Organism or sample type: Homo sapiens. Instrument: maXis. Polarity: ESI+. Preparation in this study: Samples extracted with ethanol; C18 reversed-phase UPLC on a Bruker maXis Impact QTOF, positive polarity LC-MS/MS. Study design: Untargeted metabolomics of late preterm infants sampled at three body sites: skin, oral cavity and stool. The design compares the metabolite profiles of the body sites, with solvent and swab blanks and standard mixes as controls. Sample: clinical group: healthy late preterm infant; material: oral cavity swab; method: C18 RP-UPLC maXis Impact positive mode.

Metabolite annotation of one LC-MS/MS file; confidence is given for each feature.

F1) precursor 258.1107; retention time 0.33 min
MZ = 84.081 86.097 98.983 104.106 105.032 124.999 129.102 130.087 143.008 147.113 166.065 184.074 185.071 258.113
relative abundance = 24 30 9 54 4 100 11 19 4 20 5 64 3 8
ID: Ion formula C8H21NO6P+; adduct and structure open. Class: Glycerophospholipids.
Peak assignments: 84.081 C5H10N+ (C3H11O6P lost); 86.097 C5H12N+ (C3H9O6P lost); 98.983 H4O4P+ (C8H17NO2 lost); 104.106 C5H14NO+ (C3H7O5P lost); 124.999 C2H6O4P+ (C6H15NO2 lost); 130.087 C6H12NO2+ (C2H9O4P lost); 184.074 C5H15NO4P+ (C3H6O2 lost); 258.113 C8H21NO6P+ (precursor)

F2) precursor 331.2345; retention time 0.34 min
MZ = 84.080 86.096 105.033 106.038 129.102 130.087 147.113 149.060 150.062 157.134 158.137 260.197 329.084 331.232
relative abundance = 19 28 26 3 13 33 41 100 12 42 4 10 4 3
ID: Ion C15H31N4O4+, likely [M+H]+ of C15H30N4O4; structure open. Class: Polypeptides.
Chance of each structure for C15H30N4O4 [M+H]+: alanylisoleucyllysine, CCC(C)C(NC(=O)C(C)N)C(=O)NC(CCCCN)C(=O)O (0.09); alanylleucyllysine, CC(C)CC(NC(=O)C(C)N)C(=O)NC(CCCCN)C(=O)O (0.05); something else (0.86)
Peak assignments: 84.080 C5H10N+; 86.096 C5H12N+; 105.033 C7H5O+; 129.102 C6H13N2O+; 130.087 C6H12NO2+; 147.113 C6H15N2O2+ (C9H16N2O2 lost); 149.060 C9H9O2+ (C6H22N4O2 lost); 157.134 C8H17N2O+ (C7H14N2O3 lost); 260.197 C12H26N3O3+ (C3H5NO lost); 331.232 C15H31N4O4+ (precursor)

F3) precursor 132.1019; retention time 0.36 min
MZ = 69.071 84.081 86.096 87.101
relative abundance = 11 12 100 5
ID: Ion C6H14NO2+, likely [M+H]+ of C6H13NO2; structure open.
Chance of each structure for C6H13NO2 [M+H]+: Leucine, CC(C)CC(N)C(=O)O (0.21); Isoleucine, CCC(C)C(N)C(=O)O (0.07); N-Methylvaline, CNC(C(=O)O)C(C)C (0.04); something else (0.68)
Peak assignments: 69.071 C5H9+ (CH5NO2 lost); 84.081 C5H10N+ (CH4O2 lost); 86.096 C5H12N+ (CH2O2 lost)

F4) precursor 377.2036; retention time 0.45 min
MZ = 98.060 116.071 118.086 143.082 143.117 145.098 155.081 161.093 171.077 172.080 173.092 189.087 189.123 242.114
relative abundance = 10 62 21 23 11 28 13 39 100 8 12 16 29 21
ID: Ion C15H29N4O7+, likely [M+H]+ of C15H28N4O7; structure open.
Chance of each structure for C15H28N4O7 [M+H]+: CC(NC(=O)C(NC(=O)C(N)CO)C(C)O)C(=O)NC(C(=O)O)C(C)C (in silico) (0.20); something else (0.80)
Peak assignments: 98.060 C5H8NO+; 116.071 C5H10NO2+; 118.086 C5H12NO2+; 143.082 C6H11N2O2+; 143.117 C7H15N2O+; 145.098 C6H13N2O2+; 155.081 C7H11N2O2+; 161.093 C6H13N2O3+; 171.077 C7H11N2O3+; 173.092 C7H13N2O3+; 189.087 C7H13N2O4+ (C8H16N2O3 lost); 189.123 C8H17N2O3+ (C7H12N2O4 lost); 242.114 C10H16N3O4+ (C5H13NO3 lost)

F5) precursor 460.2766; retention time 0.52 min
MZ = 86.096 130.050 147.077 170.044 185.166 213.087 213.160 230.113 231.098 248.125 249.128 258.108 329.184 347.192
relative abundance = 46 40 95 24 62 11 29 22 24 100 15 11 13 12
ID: Ion C20H38N5O7+, likely [M+H]+ of C20H37N5O7; structure open.
Peak assignments: 86.096 C5H12N+; 130.050 C5H8NO3+; 147.077 C5H11N2O3+; 185.166 C10H21N2O+; 213.087 C9H13N2O4+; 213.160 C11H21N2O2+; 230.113 C9H16N3O4+; 231.098 C9H15N2O5+; 258.108 C10H16N3O5+; 347.192 C14H27N4O6+ (C6H11NO lost)

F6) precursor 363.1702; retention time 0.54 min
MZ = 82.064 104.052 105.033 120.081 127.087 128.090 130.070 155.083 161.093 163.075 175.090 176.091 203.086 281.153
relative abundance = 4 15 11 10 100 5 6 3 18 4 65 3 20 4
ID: Ion C14H27N4O5S+, likely [M+H]+ of C14H26N4O5S; structure open.
Chance of each structure for C14H26N4O5S [M+H]+: CSCCC(NC(=O)C(C)N)C(=O)NC(C)C(=O)NC(C)C(=O)O (in silico) (0.16); something else (0.84)
Peak assignments: 82.064 C5H8N+; 104.052 C4H10NS+; 105.033 C7H5O+; 120.081 C8H10N+; 127.087 C6H11N2O+; 130.070 C6H12NS+; 161.093 C6H13N2O3+; 163.075 C10H11O2+; 175.090 C7H15N2OS+ (C7H12N2O4 lost); 203.086 C8H15N2O2S+ (C6H12N2O3 lost); 281.153 C11H25N2O4S+ (C3H2N2O lost)

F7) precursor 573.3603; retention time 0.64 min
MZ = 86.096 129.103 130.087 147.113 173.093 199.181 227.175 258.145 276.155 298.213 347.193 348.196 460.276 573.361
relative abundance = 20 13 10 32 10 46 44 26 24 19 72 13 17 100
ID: Ion C26H49N6O8+, likely [M+H]+ of C26H48N6O8; structure open. Class: Carboxylic acids and derivatives.
Chance of each structure for C26H48N6O8 [M+H]+: CCC(C)C(N)C(=O)NC(C(=O)NC(C)C(=O)NC(CCC(=O)O)C(=O)NC(CCCCN)C(=O)O)C(C)CC (0.47); something else (0.53)
Peak assignments: 86.096 C5H12N+; 129.103 C6H13N2O+; 130.087 C6H12NO2+; 147.113 C6H15N2O2+; 173.093 C7H13N2O3+; 199.181 C11H23N2O+; 227.175 C12H23N2O2+; 258.145 C11H20N3O4+; 276.155 C11H22N3O5+; 298.213 C15H28N3O3+; 347.193 C14H27N4O6+; 573.361 C26H49N6O8+ (precursor)

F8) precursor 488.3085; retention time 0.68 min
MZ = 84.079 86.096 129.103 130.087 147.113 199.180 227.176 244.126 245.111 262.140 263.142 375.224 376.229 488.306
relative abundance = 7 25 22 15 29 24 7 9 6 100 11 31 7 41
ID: Ion C22H42N5O7+, likely [M+H]+ of C22H41N5O7; structure open. Class: Polypeptides.
Peak assignments: 84.079 C5H10N+; 86.096 C5H12N+; 129.103 C6H13N2O+; 130.087 C6H12NO2+; 147.113 C6H15N2O2+; 199.180 C11H23N2O+; 227.176 C12H23N2O2+; 244.126 C5H18N5O6+; 262.140 C10H20N3O5+; 488.306 C22H42N5O7+ (precursor)

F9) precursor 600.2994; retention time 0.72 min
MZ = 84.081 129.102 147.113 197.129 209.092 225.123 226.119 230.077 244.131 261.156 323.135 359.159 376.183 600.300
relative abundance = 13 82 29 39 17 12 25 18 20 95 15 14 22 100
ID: Ion C25H42N7O10+, likely [M+H]+ of C25H41N7O10; structure open.
Chance of each structure for C25H41N7O10 [M+H]+: CCC(C)C(NC(=O)C1CCC(=O)N1)C(=O)NC(CC(=O)O)C(=O)NC(CC(N)=O)C(=O)NC(CCCCN)C(=O)O (in silico) (0.15); something else (0.85)
Peak assignments: 84.081 C5H10N+; 129.102 C6H13N2O+; 147.113 C6H15N2O2+; 197.129 C10H17N2O2+; 209.092 C10H13N2O3+; 225.123 C11H17N2O3+; 226.119 C10H16N3O3+; 261.156 C10H21N4O4+; 359.159 C19H23N2O5+; 600.300 C25H42N7O10+ (precursor)

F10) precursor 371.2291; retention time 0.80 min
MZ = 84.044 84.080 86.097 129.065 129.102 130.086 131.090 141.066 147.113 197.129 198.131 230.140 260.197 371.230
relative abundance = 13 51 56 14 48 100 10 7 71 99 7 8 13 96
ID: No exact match. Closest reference: PyroGlu-Pro-Lys, NCCCCC(NC(=O)C1CCCN1C(=O)C1CCC(=O)N1)C(=O)O ([M+H]+ 355.1976), shifted by +16.0313 (+CH4). So [M+H]+ of C17H30N4O5. The scaffold is a hypothesis.
Peak assignments: 84.044 C4H6NO+; 84.080 C5H10N+; 86.097 C5H12N+; 129.102 C6H13N2O+; 130.086 C6H12NO2+; 147.113 C6H15N2O2+; 197.129 C10H17N2O2+ (C7H14N2O3 lost); 260.197 C12H26N3O3+ (C5H5NO2 lost); 371.230 C17H31N4O5+ (precursor)

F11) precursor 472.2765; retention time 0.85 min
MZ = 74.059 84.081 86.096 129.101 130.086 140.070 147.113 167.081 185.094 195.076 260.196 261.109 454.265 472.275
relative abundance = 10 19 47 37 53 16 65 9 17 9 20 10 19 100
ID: Ion C21H38N5O7+, likely [M+H]+ of C21H37N5O7; structure open.
Chance of each structure for C21H37N5O7 [M+H]+: CCC(C)C(NC(=O)C(CC(=O)O)NC(=O)C1CCCN1)C(=O)NC(CCCCN)C(=O)O (in silico) (0.07); CC(C)CC(NC(=O)C(CC(=O)O)NC(=O)C1CCCN1)C(=O)NC(CCCCN)C(=O)O (in silico) (0.04); something else (0.89)
Peak assignments: 74.059 C3H8NO+; 84.081 C5H10N+; 86.096 C5H12N+; 130.086 C6H12NO2+; 140.070 C7H10NO2+; 147.113 C6H15N2O2+; 167.081 C8H11N2O2+; 195.076 C9H11N2O3+; 260.196 C12H26N3O3+; 261.109 C10H17N2O6+; 454.265 C21H36N5O6+ (H2O lost); 472.275 C21H38N5O7+ (precursor)

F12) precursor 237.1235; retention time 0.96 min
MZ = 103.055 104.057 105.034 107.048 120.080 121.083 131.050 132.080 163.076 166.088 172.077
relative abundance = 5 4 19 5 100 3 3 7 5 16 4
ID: Ion C12H17N2O3+, likely [M+H]+ of C12H16N2O3; structure open. Class: Carboxylic acids and derivatives.
Chance of each structure for C12H16N2O3 [M+H]+: 2-(ethylcarbamoylamino)-3-phenylpropanoic acid, CCNC(=O)NC(Cc1ccccc1)C(=O)O (0.14); Ala-phe, CC(N)C(=O)NC(Cc1ccccc1)C(=O)O (0.11); beta-Ala-Phe, NCCC(=O)NC(Cc1ccccc1)C(=O)O (0.05); something else (0.70)
Peak assignments: 103.055 C8H7+ (C4H10N2O3 lost); 105.034 C7H5O+ (C5H12N2O2 lost); 107.048 C7H7O+ (C5H10N2O2 lost); 120.080 C8H10N+ (C4H7NO3 lost); 132.080 C9H10N+ (C3H7NO3 lost); 163.076 C10H11O2+ (C2H6N2O lost); 172.077 C11H10NO+ (CH7NO2 lost)

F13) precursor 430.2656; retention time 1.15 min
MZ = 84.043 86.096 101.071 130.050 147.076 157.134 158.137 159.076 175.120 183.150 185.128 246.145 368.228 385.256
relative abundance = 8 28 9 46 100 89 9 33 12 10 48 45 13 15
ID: Ion C19H36N5O6+, likely [M+H]+ of C19H35N5O6; structure open.
Chance of each structure for C19H35N5O6 [M+H]+: CCC(C)C(NC(=O)C(C)N)C(=O)NC(C(=O)NC(CCC(N)=O)C(=O)O)C(C)C (in silico) (0.06); CC(C)CC(NC(=O)C(C)N)C(=O)NC(C(=O)NC(CCC(N)=O)C(=O)O)C(C)C (in silico) (0.04); something else (0.90)
Peak assignments: 86.096 C5H12N+; 101.071 C4H9N2O+; 130.050 C5H8NO3+; 147.076 C5H11N2O3+; 157.134 C8H17N2O+; 159.076 C6H11N2O3+; 175.120 C6H15N4O2+; 183.150 C10H19N2O+; 185.128 C9H17N2O2+; 246.145 C10H20N3O4+ (C9H16N2O2 lost); 368.228 C17H30N5O4+ (C2H6O2 lost)

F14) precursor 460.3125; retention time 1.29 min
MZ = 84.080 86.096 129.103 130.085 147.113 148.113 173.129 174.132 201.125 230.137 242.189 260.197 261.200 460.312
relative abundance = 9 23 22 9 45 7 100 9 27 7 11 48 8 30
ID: Ion C21H42N5O6+, likely [M+H]+ of C21H41N5O6; structure open.
Chance of each structure for C21H41N5O6 [M+H]+: CC(C)CC(NC(=O)C(NC(=O)C(N)C(C)O)C(C)C)C(=O)NC(CCCCN)C(=O)O (in silico) (0.07); CCC(C)C(NC(=O)C(NC(=O)C(N)C(C)O)C(C)C)C(=O)NC(CCCCN)C(=O)O (in silico) (0.03); something else (0.90)
Peak assignments: 84.080 C5H10N+; 86.096 C5H12N+; 129.103 C6H13N2O+; 130.085 C6H12NO2+; 147.113 C6H15N2O2+; 148.113 C10H14N+; 173.129 C8H17N2O2+; 201.125 C9H17N2O3+; 230.137 C11H20NO4+; 242.189 C17H24N+; 260.197 C12H26N3O3+; 460.312 C21H42N5O6+ (precursor)

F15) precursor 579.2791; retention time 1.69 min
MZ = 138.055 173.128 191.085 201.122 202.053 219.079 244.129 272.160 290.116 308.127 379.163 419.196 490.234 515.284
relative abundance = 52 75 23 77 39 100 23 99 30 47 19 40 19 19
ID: Unassigned.

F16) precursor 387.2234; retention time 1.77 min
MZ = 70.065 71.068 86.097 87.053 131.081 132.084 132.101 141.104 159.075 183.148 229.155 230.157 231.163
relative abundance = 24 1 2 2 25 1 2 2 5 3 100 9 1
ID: Ion C17H31N4O6+, likely [M+H]+ of C17H30N4O6; structure open.
Chance of each structure for C17H30N4O6 [M+H]+: CC(C)CC(NC(=O)C1CCCN1C(=O)C(C)NC(=O)C(N)CO)C(=O)O (in silico) (0.05); CCC(C)C(NC(=O)C1CCCN1C(=O)C(C)NC(=O)C(N)CO)C(=O)O (in silico) (0.05); something else (0.90)
Peak assignments: 70.065 C4H8N+; 131.081 C5H11N2O2+; 159.075 C6H11N2O3+; 229.155 C11H21N2O3+ (C6H10N2O3 lost)

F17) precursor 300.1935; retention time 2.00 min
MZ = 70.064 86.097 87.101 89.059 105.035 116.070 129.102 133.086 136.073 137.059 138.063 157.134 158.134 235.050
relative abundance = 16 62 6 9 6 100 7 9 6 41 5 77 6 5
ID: Ion C14H26N3O4+, likely [M+H]+ of C14H25N3O4; structure open.
Chance of each structure for C14H25N3O4 [M+H]+: Ala-Ile-Pro, CCC(C)C(NC(=O)C(C)N)C(=O)N1CCCC1C(=O)O (0.11); Ala-Leu-Pro, CC(C)CC(NC(=O)C(C)N)C(=O)N1CCCC1C(=O)O (0.09); something else (0.80)
Peak assignments: 70.064 C4H8N+; 86.097 C5H12N+; 116.070 C5H10NO2+ (C9H16N2O2 lost); 129.102 C6H13N2O+ (C8H13NO3 lost); 137.059 C8H9O2+ (C6H17N3O2 lost); 157.134 C8H17N2O+ (C6H9NO3 lost)

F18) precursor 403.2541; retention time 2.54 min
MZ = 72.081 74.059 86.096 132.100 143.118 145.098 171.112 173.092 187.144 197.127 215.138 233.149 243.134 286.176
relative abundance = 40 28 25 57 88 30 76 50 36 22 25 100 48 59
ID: Ion C18H35N4O6+, likely [M+H]+ of C18H34N4O6; structure open.
Peak assignments: 72.081 C4H10N+; 74.059 C3H8NO+; 86.096 C5H12N+; 143.118 C7H15N2O+; 145.098 C6H13N2O2+; 171.112 C8H15N2O2+; 173.092 C7H13N2O3+; 187.144 C9H19N2O2+; 197.127 C10H17N2O2+; 215.138 C10H19N2O3+ (C8H16N2O3 lost); 233.149 C10H21N2O4+ (C8H14N2O2 lost); 243.134 C11H19N2O4+ (C7H16N2O2 lost); 286.176 C13H24N3O4+ (C5H11NO2 lost)

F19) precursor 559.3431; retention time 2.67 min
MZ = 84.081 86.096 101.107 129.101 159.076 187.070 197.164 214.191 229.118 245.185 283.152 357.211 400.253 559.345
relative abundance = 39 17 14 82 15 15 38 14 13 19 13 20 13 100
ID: Ion C25H47N6O8+, likely [M+H]+ of C25H46N6O8; structure open.
Peak assignments: 84.081 C5H10N+; 86.096 C5H12N+; 101.107 C5H13N2+; 129.101 C6H13N2O+; 159.076 C6H11N2O3+; 187.070 C7H11N2O4+; 197.164 C11H21N2O+; 214.191 C11H24N3O+; 245.185 C12H25N2O3+; 400.253 C18H34N5O5+ (C7H13NO3 lost); 559.345 C25H47N6O8+ (precursor)

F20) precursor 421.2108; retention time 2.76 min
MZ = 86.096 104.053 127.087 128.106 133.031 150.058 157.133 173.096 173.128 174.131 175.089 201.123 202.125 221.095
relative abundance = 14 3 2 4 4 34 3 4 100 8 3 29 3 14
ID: Ion C17H33N4O6S+, likely [M+H]+ of C17H32N4O6S; structure open.
Peak assignments: 86.096 C5H12N+; 128.106 C7H14NO+; 150.058 C5H12NO2S+; 173.096 C12H13O+; 173.128 C8H17N2O2+; 201.123 C9H17N2O3+

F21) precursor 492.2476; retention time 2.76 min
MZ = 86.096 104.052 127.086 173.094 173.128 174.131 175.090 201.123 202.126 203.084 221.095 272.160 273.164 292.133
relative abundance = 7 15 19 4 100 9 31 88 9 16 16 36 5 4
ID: Ion C20H38N5O7S+, likely [M+H]+ of C20H37N5O7S; structure open.
Peak assignments: 86.096 C5H12N+; 104.052 C4H10NS+; 127.086 C6H11N2O+; 173.128 C8H17N2O2+; 175.090 C7H15N2OS+; 201.123 C9H17N2O3+; 272.160 C12H22N3O4+

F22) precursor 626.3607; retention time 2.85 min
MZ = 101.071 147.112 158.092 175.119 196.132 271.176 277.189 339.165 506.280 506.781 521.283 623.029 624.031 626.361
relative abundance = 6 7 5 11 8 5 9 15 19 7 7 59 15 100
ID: Unknown.

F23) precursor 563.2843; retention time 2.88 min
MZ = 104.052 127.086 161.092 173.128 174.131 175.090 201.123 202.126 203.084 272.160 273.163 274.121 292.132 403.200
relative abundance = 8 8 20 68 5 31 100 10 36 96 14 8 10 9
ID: Ion C23H43N6O8S+, likely [M+H]+ of C23H42N6O8S; structure open.
Peak assignments: 104.052 C4H10NS+; 127.086 C6H11N2O+; 161.092 C6H13N2O3+; 173.128 C8H17N2O2+; 175.090 C7H15N2OS+; 201.123 C9H17N2O3+; 272.160 C12H22N3O4+

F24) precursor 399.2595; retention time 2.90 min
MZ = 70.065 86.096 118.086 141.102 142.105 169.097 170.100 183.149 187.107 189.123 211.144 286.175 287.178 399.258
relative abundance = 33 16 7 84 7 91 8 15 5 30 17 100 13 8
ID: Ion C19H35N4O5+, likely [M+H]+ of C19H34N4O5; structure open.
Chance of each structure for C19H34N4O5 [M+H]+: CCC(C)C(N)C(=O)N1CCCC1C(=O)NC(C)C(=O)NC(C(=O)O)C(C)C (in silico) (0.12); CC(C)CC(N)C(=O)N1CCCC1C(=O)NC(C)C(=O)NC(C(=O)O)C(C)C (in silico) (0.04); something else (0.84)
Peak assignments: 70.065 C4H8N+; 86.096 C5H12N+; 118.086 C5H12NO2+; 141.102 C7H13N2O+; 169.097 C8H13N2O2+; 183.149 C10H19N2O+; 187.107 C8H15N2O3+; 189.123 C8H17N2O3+; 211.144 C11H19N2O2+ (C8H16N2O3 lost); 286.175 C13H24N3O4+ (C6H11NO lost); 399.258 C19H35N4O5+ (precursor)

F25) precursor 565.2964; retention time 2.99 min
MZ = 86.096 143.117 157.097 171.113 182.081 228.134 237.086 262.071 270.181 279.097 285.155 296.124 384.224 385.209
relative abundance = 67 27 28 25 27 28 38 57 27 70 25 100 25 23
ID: Ion C26H41N6O8+, likely [M+H]+ of C26H40N6O8; structure open.
Chance of each structure for C26H40N6O8 [M+H]+: CC(C)CC(NC(=O)CNC(=O)C(N)C(C)C)C(=O)NC(CC(N)=O)C(=O)NC(Cc1ccc(O)cc1)C(=O)O (in silico) (0.13); something else (0.87)
Peak assignments: 86.096 C5H12N+; 143.117 C7H15N2O+; 157.097 C7H13N2O2+; 171.113 C8H15N2O2+; 182.081 C9H12NO3+; 228.134 C10H18N3O3+; 270.181 C13H24N3O3+; 296.124 C13H18N3O5+; 384.224 C17H30N5O5+ (C9H11NO3 lost)

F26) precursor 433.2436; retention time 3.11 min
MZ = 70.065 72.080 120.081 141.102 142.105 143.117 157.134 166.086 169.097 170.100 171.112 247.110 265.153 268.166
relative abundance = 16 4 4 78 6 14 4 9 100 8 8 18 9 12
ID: Ion C22H33N4O5+, likely [M+H]+ of C22H32N4O5; structure open. Class: Polypeptides.
Chance of each structure for C22H32N4O5 [M+H]+: CC(NC(=O)C1CCCN1)C(=O)NC(C(=O)NC(Cc1ccccc1)C(=O)O)C(C)C (in silico) (0.22); something else (0.78)
Peak assignments: 70.065 C4H8N+; 72.080 C4H10N+; 141.102 C7H13N2O+; 143.117 C7H15N2O+; 166.086 C9H12NO2+; 169.097 C8H13N2O2+; 171.112 C8H15N2O2+; 265.153 C14H21N2O3+ (C8H12N2O2 lost); 268.166 C13H22N3O3+ (C9H11NO2 lost)

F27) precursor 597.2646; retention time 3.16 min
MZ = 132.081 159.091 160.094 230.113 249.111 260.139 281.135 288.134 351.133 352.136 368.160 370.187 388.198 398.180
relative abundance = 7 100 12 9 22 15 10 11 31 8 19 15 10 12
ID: Ion C29H37N6O8+, likely [M+H]+ of C29H36N6O8; structure open.
Chance of each structure for C29H36N6O8 [M+H]+: CC(N)C(=O)NCC(=O)NC(C(=O)NC(Cc1c[nH]c2ccccc12)C(=O)NC(Cc1ccc(O)cc1)C(=O)O)C(C)O (in silico) (0.12); something else (0.88)
Peak assignments: 132.081 C9H10N+; 159.091 C10H11N2+; 230.113 C9H16N3O4+; 260.139 C14H18N3O2+; 288.134 C15H18N3O3+; 351.133 C20H19N2O4+; 368.160 C20H22N3O4+

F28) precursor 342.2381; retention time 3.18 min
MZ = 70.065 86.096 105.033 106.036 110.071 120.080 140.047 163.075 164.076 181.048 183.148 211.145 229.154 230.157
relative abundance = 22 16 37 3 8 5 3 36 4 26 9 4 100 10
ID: Level 3: C17H31N3O4 | [M+H]+ | diprotin A or isomer | CCC(C)C(N)C(=O)N1CCCC1C(=O)NC(C(=O)O)C(C)CC.
Peak assignments: 70.065 C4H8N+; 86.096 C5H12N+; 105.033 C7H5O+; 163.075 C10H11O2+ (C7H21N3O2 lost); 183.148 C10H19N2O+ (C7H13NO3 lost); 211.145 C11H19N2O2+ (C6H13NO2 lost); 229.154 C11H21N2O3+ (C6H11NO lost)

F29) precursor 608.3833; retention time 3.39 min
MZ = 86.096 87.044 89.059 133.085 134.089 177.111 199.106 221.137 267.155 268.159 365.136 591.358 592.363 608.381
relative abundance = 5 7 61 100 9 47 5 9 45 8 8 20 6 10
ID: Ion formula C26H58NO14+; adduct and structure open.
Peak assignments: 87.044 C4H7O2+; 89.059 C4H9O2+; 133.085 C6H13O3+; 177.111 C8H17O4+; 221.137 C10H21O5+; 591.358 C26H55O14+ (NH3 lost); 608.381 C26H58NO14+ (precursor)

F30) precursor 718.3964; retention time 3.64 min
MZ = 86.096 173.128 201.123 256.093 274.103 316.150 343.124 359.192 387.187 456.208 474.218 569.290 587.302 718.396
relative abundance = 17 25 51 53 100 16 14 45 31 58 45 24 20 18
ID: No confident match or formula.

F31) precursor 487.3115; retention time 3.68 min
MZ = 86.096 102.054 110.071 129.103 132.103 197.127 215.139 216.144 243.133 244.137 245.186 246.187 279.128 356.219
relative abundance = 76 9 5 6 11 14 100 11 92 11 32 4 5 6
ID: Ion C23H43N4O7+, likely [M+H]+ of C23H42N4O7; structure open.
Peak assignments: 86.096 C5H12N+; 102.054 C4H8NO2+; 110.071 C5H8N3+; 129.103 C6H13N2O+; 132.103 C6H14NO2+; 197.127 C10H17N2O2+; 215.139 C10H19N2O3+; 243.133 C11H19N2O4+; 245.186 C12H25N2O3+; 279.128 C9H19N4O6+

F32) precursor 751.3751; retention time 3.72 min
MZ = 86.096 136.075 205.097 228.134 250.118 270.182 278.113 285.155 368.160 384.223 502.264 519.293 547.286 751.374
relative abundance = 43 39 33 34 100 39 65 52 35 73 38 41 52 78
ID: Ion C37H51N8O9+, likely [M+H]+ of C37H50N8O9; structure open.
Peak assignments: 86.096 C5H12N+; 136.075 C8H10NO+; 205.097 C11H13N2O2+; 228.134 C10H18N3O3+; 250.118 C12H16N3O3+; 270.182 C13H24N3O3+; 751.374 C37H51N8O9+ (precursor)

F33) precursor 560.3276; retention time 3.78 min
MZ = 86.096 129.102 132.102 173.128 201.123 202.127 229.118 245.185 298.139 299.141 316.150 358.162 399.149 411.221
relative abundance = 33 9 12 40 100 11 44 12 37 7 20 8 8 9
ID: Ion C25H46N5O9+, likely [M+H]+ of C25H45N5O9; structure open.
Peak assignments: 86.096 C5H12N+; 129.102 C6H13N2O+; 132.102 C6H14NO2+; 173.128 C8H17N2O2+; 201.123 C9H17N2O3+; 229.118 C10H17N2O4+; 245.185 C12H25N2O3+; 298.139 C13H20N3O5+; 316.150 C13H22N3O6+; 358.162 C15H24N3O7+; 411.221 C19H31N4O6+ (C6H15NO3 lost)
